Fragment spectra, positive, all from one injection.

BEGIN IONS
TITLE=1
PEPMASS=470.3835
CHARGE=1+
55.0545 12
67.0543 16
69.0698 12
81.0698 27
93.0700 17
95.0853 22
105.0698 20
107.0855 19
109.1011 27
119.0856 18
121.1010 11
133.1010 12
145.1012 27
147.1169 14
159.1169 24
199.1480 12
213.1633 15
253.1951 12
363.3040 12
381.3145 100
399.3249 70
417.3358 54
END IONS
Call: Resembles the [M+NH4]+ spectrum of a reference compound (CCC1C(O)C2C(CC(O)C3(C)C(C(C)CC(C)C(=O)O)CCC23)C2(C)CCC(O)CC12, m/z 468.3684); the precursor differs by +H2. That gives C27H48O5 ([M+NH4]+). Treat the relationship as a lead only. Retention 378 s.
Peak formulas, by exact mass: 417.3358: C27H45O3+ (loss of 2 H2O + NH3); 399.3249: C27H43O2+ (loss of H9NO3); 253.1951: C19H25+; 213.1633: C16H21+; 199.1480: C15H19+; 159.1169: C12H15+; 147.1169: C11H15+; 145.1012: C11H13+; 133.1010: C10H13+; 119.0856: C9H11+; 109.1011: C8H13+; 107.0855: C8H11+; 105.0698: C8H9+; 95.0853: C7H11+; 93.0700: C7H9+; 81.0698: C6H9+; 69.0698: C5H9+; 67.0543: C5H7+; 55.0545: C4H7+

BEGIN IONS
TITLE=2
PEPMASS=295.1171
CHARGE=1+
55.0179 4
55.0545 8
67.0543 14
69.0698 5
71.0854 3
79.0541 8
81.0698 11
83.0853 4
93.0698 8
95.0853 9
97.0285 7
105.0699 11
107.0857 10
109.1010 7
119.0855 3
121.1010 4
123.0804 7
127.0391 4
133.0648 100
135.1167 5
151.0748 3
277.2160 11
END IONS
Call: Composition C15H19O6+; not identified further. Confidence 0.95. Retention 397 s.
Peak formulas, by exact mass: 135.1167: C10H15+; 133.0648: C9H9O+; 123.0804: C8H11O+; 109.1010: C8H13+; 107.0857: C8H11+; 105.0699: C8H9+; 97.0285: C5H5O2+; 95.0853: C7H11+; 93.0698: C7H9+; 81.0698: C6H9+; 79.0541: C6H7+; 69.0698: C5H9+; 67.0543: C5H7+; 55.0545: C4H7+

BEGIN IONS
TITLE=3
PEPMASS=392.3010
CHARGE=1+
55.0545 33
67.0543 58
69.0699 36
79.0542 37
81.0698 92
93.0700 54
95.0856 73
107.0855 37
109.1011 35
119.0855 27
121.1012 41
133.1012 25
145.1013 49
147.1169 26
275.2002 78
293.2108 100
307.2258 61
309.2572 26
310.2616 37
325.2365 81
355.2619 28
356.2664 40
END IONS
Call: C20H42NO6+; most likely C20H38O6 as [M+NH4]+. No structure assigned. Confidence 0.99. Retention 405 s.
Peak formulas, by exact mass: 325.2365: C19H33O4+ (loss of CH9NO2); 307.2258: C19H31O3+ (loss of CH11NO3); 293.2108: C18H29O3+ (loss of C2H13NO3); 275.2002: C18H27O2+; 147.1169: C11H15+; 145.1013: C11H13+; 133.1012: C10H13+; 119.0855: C9H11+; 109.1011: C8H13+; 107.0855: C8H11+; 95.0856: C7H11+; 93.0700: C7H9+; 81.0698: C6H9+; 79.0542: C6H7+; 69.0699: C5H9+; 67.0543: C5H7+; 55.0545: C4H7+

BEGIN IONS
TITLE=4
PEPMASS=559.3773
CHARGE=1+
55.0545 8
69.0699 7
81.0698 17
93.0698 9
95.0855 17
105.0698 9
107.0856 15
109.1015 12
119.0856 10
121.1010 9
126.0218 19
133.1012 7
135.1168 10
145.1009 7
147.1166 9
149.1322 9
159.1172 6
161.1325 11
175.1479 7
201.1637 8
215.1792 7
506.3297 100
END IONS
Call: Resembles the [M+NH4]+ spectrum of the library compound (CSCCC(NC(CO)C1(O)CCC2C3CCC4CC(O)CCC4(C)C3C(O)CC21C)C(=O)O, m/z 517.3306); the precursor differs by +C3H6. So [M+NH4]+ of C29H51NO6S. The link is tentative. Retention 413 s.
Peak formulas, by exact mass: 506.3297: C29H48NO4S+ (loss of 2 H2O + NH3); 215.1792: C16H23+; 201.1637: C15H21+; 175.1479: C13H19+; 161.1325: C12H17+; 159.1172: C12H15+; 149.1322: C11H17+; 147.1166: C11H15+; 145.1009: C11H13+; 135.1168: C10H15+; 133.1012: C10H13+; 126.0218: C2H8NO3S+; 119.0856: C9H11+; 109.1015: C8H13+; 107.0856: C8H11+; 105.0698: C8H9+; 95.0855: C7H11+; 93.0698: C7H9+; 81.0698: C6H9+

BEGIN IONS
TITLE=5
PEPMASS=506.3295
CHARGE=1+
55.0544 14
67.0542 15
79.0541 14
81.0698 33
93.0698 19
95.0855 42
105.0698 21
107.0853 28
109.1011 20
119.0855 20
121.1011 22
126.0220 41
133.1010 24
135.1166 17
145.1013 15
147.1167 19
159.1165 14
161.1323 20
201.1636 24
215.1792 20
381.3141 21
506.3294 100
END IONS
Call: Composition C29H48NO4S+; not identified further. Class: Steroids and steroid derivatives. Confidence 0.98. Co-elutes with scan 4, which gives this ion as a fragment: possibly formed in the source. Retention 415 s.
Peak formulas, by exact mass: 506.3294: precursor; 381.3141: C27H41O+; 215.1792: C16H23+; 201.1636: C15H21+; 161.1323: C12H17+; 159.1165: C12H15+; 147.1167: C11H15+; 145.1013: C11H13+; 135.1166: C10H15+; 133.1010: C10H13+; 126.0220: C2H8NO3S+; 119.0855: C9H11+; 109.1011: C8H13+; 107.0853: C8H11+; 105.0698: C8H9+; 95.0855: C7H11+; 93.0698: C7H9+; 81.0698: C6H9+; 79.0541: C6H7+; 67.0542: C5H7+; 55.0544: C4H7+

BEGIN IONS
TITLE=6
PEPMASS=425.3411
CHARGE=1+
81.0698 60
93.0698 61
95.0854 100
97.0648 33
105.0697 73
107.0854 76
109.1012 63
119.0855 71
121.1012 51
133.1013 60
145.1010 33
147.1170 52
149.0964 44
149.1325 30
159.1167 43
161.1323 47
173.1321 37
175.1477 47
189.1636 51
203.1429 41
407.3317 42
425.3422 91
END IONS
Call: Composition C29H45O2+; not identified further. Class: Prenol lipids. Confidence 0.99. Retention 453 s.
Peak formulas, by exact mass: 425.3422: precursor; 407.3317: C29H43O+ (loss of H2O); 203.1429: C14H19O+; 189.1636: C14H21+; 175.1477: C13H19+; 173.1321: C13H17+; 161.1323: C12H17+; 159.1167: C12H15+; 149.1325: C11H17+; 149.0964: C10H13O+; 147.1170: C11H15+; 145.1010: C11H13+; 133.1013: C10H13+; 119.0855: C9H11+; 109.1012: C8H13+; 107.0854: C8H11+; 105.0697: C8H9+; 97.0648: C6H9O+; 95.0854: C7H11+; 93.0698: C7H9+; 81.0698: C6H9+

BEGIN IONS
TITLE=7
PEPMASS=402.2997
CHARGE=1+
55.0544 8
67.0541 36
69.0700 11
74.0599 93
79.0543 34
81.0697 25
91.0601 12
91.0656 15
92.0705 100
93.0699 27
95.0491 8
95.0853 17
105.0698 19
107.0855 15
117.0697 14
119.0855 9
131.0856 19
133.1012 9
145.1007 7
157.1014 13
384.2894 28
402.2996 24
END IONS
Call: Composition C25H40NO3+; not identified further. Confidence 1.00. Retention 460 s.
Peak formulas, by exact mass: 402.2996: precursor; 384.2894: C25H38NO2+ (loss of H2O); 157.1014: C12H13+; 145.1007: C11H13+; 133.1012: C10H13+; 131.0856: C10H11+; 119.0855: C9H11+; 117.0697: C9H9+; 107.0855: C8H11+; 105.0698: C8H9+; 95.0853: C7H11+; 95.0491: C6H7O+; 93.0699: C7H9+; 92.0705: C3H10NO2+; 81.0697: C6H9+; 79.0543: C6H7+; 74.0599: C3H8NO+; 69.0700: C5H9+; 67.0541: C5H7+; 55.0544: C4H7+

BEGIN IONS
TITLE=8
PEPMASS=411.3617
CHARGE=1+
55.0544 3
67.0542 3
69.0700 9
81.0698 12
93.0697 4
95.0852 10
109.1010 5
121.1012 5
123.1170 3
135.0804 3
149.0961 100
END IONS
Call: Composition C29H47O+; not identified further. Class: Prenol lipids. Confidence 0.92. Retention 460 s.
Peak formulas, by exact mass: 149.0961: C10H13O+; 109.1010: C8H13+; 95.0852: C7H11+; 81.0698: C6H9+; 69.0700: C5H9+

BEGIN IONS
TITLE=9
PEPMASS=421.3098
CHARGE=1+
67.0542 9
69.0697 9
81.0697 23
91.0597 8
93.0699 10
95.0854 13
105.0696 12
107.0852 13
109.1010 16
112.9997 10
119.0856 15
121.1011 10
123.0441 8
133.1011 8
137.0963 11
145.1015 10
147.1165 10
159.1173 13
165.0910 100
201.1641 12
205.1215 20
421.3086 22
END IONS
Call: Tentative composition C29H41O2+. Confidence 0.76. Retention 487 s.
Peak formulas, by exact mass: 421.3086: precursor; 205.1215: C13H17O2+; 201.1641: C15H21+; 165.0910: C10H13O2+; 159.1173: C12H15+; 147.1165: C11H15+; 145.1015: C11H13+; 137.0963: C9H13O+; 133.1011: C10H13+; 123.0441: C7H7O2+; 119.0856: C9H11+; 109.1010: C8H13+; 107.0852: C8H11+; 105.0696: C8H9+; 95.0854: C7H11+; 93.0699: C7H9+; 81.0697: C6H9+; 69.0697: C5H9+; 67.0542: C5H7+

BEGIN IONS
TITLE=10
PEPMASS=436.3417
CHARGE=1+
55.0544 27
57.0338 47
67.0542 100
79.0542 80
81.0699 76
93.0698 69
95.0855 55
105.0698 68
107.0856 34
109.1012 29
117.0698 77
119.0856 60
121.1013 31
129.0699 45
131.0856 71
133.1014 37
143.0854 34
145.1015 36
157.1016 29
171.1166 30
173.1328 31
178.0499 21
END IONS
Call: Composition C26H46NO4+; not identified further. Confidence 0.99. Retention 491 s.
Peak formulas, by exact mass: 178.0499: C9H8NO3+; 173.1328: C13H17+; 171.1166: C13H15+; 157.1016: C12H13+; 145.1015: C11H13+; 143.0854: C11H11+; 133.1014: C10H13+; 131.0856: C10H11+; 129.0699: C10H9+; 119.0856: C9H11+; 117.0698: C9H9+; 109.1012: C8H13+; 107.0856: C8H11+; 105.0698: C8H9+; 95.0855: C7H11+; 93.0698: C7H9+; 81.0699: C6H9+; 79.0542: C6H7+; 67.0542: C5H7+; 57.0338: C3H5O+; 55.0544: C4H7+

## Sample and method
Sample origin: Mus musculus
Instrument: Q Exactive
Preparation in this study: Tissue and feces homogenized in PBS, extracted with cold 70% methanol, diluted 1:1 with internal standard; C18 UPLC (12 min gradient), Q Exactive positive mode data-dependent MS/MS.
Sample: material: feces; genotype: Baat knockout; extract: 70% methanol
Study: BAAT knockout mouse metabolome
Keywords: Mouse, bile acid, BAAT
Accession: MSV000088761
